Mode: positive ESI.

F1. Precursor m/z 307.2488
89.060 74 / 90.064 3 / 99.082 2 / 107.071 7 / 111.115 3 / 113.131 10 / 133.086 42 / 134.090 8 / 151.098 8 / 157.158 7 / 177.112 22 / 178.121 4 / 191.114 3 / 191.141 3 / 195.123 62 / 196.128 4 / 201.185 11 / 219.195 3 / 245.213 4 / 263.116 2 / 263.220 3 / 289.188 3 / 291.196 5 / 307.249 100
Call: The ion is C16H35O5+. RT = 5.4 min.
Annotated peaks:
  307.249 C16H35O5+ (precursor)
  245.213 C14H29O3+
  219.195 C12H27O3+
  201.185 C12H25O2+
  195.123 C8H19O5+
  177.112 C8H17O4+
  157.158 C10H21O+
  133.086 C6H13O3+
  113.131 C8H17+
  107.071 C4H11O3+
  89.060 C4H9O2+

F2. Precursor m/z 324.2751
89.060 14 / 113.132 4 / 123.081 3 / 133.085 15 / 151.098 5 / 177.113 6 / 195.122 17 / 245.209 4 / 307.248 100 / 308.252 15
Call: C16H38NO5+; most likely C16H34O5 as [M+NH4]+. No structure assigned. RT = 5.4 min.
Annotated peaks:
  307.248 C16H35O5+
  195.122 C8H19O5+
  133.085 C6H13O3+
  113.132 C8H17+
  89.060 C4H9O2+
Structure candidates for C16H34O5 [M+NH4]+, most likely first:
  0.47 CCCCCCCCOCCOCCOCCOCCO
  0.11 2-[2-[2-[2-(6-methylheptoxy)ethoxy]ethoxy]ethoxy]ethanol, CC(C)CCCCCOCCOCCOCCOCCO
  0.09 2-[2-[2-[2-(5-methylheptoxy)ethoxy]ethoxy]ethoxy]ethanol, CCC(C)CCCCOCCOCCOCCOCCO
  0.06 2-[2-[2-[2-(3-methylheptoxy)ethoxy]ethoxy]ethoxy]ethanol, CCCCC(C)CCOCCOCCOCCOCCO
  0.27 not listed

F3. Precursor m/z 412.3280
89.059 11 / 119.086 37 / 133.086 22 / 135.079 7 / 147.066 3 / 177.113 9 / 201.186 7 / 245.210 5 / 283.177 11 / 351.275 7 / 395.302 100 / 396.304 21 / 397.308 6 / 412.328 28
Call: C20H46NO7+; most likely C20H42O7 as [M+NH4]+. No structure assigned. Likely class: Organooxygen compounds. RT = 5.5 min.
Annotated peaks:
  412.328 C20H46NO7+ (precursor)
  395.302 C20H43O7+
  351.275 C18H39O6+
  283.177 C12H27O7+
  201.186 C12H25O2+
  177.113 C8H17O4+
  133.086 C6H13O3+
  119.086 C9H11+
  89.059 C4H9O2+
Structure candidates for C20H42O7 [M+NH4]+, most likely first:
  0.47 CCCCCCCCOCCOCCOCCOCCOCCOCCO
  0.53 not listed

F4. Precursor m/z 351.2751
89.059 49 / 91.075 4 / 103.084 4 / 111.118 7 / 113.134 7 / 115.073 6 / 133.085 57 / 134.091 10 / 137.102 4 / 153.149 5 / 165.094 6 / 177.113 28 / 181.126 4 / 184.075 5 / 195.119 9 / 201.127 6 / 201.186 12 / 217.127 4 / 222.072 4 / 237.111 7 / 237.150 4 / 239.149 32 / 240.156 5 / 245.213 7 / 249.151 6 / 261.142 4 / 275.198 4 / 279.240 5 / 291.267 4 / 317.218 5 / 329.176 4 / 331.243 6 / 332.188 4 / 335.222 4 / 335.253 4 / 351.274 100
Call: C18H39O6+; most likely C18H38O6 as [M+H]+. No structure assigned. RT = 5.5 min.
Annotated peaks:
  351.274 C18H39O6+ (precursor)
  245.213 C14H29O3+
  239.149 C10H23O6+
  201.186 C12H25O2+
  177.113 C8H17O4+
  133.085 C6H13O3+
  113.134 C8H17+
  91.075 C4H11O2+
  89.059 C4H9O2+
Structure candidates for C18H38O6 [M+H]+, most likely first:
  0.38 3,6,9,12,15-Pentaoxatricosan-1-ol, CCCCCCCCOCCOCCOCCOCCOCCO
  0.04 CCCCCC(C)COCCOCCOCCOCCOCCO
  0.58 not listed

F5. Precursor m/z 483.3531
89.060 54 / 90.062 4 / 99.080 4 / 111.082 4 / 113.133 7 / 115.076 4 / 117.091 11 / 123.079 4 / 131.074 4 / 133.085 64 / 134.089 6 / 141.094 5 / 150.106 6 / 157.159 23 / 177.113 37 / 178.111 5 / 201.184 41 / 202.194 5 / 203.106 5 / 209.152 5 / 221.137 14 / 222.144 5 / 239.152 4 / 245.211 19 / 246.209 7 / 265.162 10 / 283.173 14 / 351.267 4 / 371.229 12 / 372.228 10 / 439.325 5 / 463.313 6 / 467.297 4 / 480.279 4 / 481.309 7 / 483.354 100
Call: C24H51O9+; most likely C24H50O9 as [M+H]+. No structure assigned. RT = 5.5 min.
Annotated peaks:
  483.354 C24H51O9+ (precursor)
  439.325 C22H47O8+
  371.229 C16H35O9+
  245.211 C14H29O3+
  203.106 C13H15O2+
  201.184 C12H25O2+
  177.113 C8H17O4+
  157.159 C10H21O+
  133.085 C6H13O3+
  123.079 C8H11O+
  117.091 C6H13O2+
  115.076 C6H11O2+
  113.133 C8H17+
  99.080 C6H11O+
  89.060 C4H9O2+
Structure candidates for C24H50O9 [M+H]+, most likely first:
  0.27 CCCCCCCCOCCOCCOCCOCCOCCOCCOCCOCCO
  0.73 not listed

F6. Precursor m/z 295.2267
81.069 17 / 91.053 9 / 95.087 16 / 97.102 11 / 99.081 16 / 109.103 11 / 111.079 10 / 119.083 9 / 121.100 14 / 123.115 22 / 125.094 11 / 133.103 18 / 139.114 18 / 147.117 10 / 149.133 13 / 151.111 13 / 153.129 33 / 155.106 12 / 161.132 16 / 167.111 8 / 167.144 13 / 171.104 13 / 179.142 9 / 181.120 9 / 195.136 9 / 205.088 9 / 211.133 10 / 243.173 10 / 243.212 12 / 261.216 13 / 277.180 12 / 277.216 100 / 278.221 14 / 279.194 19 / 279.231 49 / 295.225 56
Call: The ion is C18H31O3+. RT = 5.6 min.
Annotated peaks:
  295.225 C18H31O3+ (precursor)
  279.194 C17H27O3+
  277.216 C18H29O2+
  243.173 C17H23O+
  211.133 C12H19O3+
  161.132 C12H17+
  155.106 C9H15O2+
  151.111 C10H15O+
  149.133 C11H17+
  147.117 C11H15+
  99.081 C6H11O+
  97.102 C7H13+
  95.087 C7H11+
  81.069 C6H9+

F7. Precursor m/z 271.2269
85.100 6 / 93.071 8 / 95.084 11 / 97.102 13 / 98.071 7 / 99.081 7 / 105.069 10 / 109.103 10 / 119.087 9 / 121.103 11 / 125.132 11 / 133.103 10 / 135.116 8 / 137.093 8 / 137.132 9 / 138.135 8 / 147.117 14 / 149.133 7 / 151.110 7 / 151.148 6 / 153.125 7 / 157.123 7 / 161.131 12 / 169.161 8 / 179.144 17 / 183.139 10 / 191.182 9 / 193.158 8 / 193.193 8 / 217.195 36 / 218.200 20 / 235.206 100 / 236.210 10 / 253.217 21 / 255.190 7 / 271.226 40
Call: The ion is C16H31O3+. RT = 5.8 min.
Annotated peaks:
  271.226 C16H31O3+ (precursor)
  253.217 C16H29O2+
  235.206 C16H27O+
  217.195 C16H25+
  193.158 C13H21O+
  157.123 C9H17O2+
  151.148 C11H19+
  149.133 C11H17+
  147.117 C11H15+
  137.132 C10H17+
  135.116 C10H15+
  125.132 C9H17+
  99.081 C6H11O+
  97.102 C7H13+
  93.071 C7H9+

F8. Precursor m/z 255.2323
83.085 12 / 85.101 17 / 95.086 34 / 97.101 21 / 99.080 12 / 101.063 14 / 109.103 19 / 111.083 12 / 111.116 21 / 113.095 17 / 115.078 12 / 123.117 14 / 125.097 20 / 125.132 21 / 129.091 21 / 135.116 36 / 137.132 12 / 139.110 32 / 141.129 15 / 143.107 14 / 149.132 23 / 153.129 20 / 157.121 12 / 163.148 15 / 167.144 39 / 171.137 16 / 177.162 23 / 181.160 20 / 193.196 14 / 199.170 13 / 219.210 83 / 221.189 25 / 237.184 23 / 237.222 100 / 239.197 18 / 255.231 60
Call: The ion is C16H31O2+. RT = 6.0 min.
Annotated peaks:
  255.231 C16H31O2+ (precursor)
  237.222 C16H29O+
  221.189 C15H25O+
  219.210 C16H27+
  199.170 C12H23O2+
  193.196 C14H25+
  181.160 C12H21O+
  171.137 C10H19O2+
  157.121 C9H17O2+
  143.107 C8H15O2+
  137.132 C10H17+
  135.116 C10H15+
  129.091 C7H13O2+
  125.132 C9H17+
  123.117 C9H15+
  99.080 C6H11O+
  97.101 C7H13+
  95.086 C7H11+
  85.101 C6H13+
  83.085 C6H11+

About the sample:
Listed for the study as a whole: Homo sapiens, environmental samples
Acquired on: maXis
Preparation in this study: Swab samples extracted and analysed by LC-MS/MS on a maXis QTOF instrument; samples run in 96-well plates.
Sample: material: house floor surface
Project: Amazon skin and environmental samples
MassIVE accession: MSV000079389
